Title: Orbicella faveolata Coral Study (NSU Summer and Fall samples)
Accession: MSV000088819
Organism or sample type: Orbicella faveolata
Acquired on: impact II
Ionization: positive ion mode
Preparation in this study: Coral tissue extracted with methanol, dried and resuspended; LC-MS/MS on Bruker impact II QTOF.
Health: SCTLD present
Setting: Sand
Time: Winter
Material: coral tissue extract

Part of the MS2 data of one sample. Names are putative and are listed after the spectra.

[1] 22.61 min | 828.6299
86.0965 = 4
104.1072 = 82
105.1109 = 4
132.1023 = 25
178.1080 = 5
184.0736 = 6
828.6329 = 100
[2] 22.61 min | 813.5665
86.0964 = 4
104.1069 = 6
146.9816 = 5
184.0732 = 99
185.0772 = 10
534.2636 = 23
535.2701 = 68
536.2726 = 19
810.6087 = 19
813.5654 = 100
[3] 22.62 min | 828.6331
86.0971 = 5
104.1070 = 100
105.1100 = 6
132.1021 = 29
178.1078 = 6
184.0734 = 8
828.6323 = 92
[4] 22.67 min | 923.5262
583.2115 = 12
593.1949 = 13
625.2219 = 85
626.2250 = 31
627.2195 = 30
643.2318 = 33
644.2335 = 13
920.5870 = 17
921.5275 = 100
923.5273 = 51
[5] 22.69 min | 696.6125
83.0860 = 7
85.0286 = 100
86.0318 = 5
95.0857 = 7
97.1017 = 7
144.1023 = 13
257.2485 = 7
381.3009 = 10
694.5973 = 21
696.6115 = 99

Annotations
1 (828.6299): Ion formula probably C50H86NO8+.
Fragment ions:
- 86.0965 = C5H12N+
- 104.1072 = C5H14NO+
- 132.1023 = C6H14NO2+
- 178.1080 = C7H16NO4+
- 828.6329 = precursor
2 (813.5665): Unassigned.
3 (828.6331): Ion formula probably C50H86NO8+.
Fragment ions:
- 86.0971 = C5H12N+
- 104.1070 = C5H14NO+
- 132.1021 = C6H14NO2+
- 178.1078 = C7H16NO4+
- 828.6323 = precursor
4 (923.5262): No annotation.
5 (696.6125): The ion is best explained as C42H82NO6+.
Fragment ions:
- 83.0860 = C6H11+
- 85.0286 = C4H5O2+
- 95.0857 = C7H11+
- 97.1017 = C7H13+
- 257.2485 = C16H33O2+
- 381.3009 = C23H41O4+
- 696.6115 = precursor
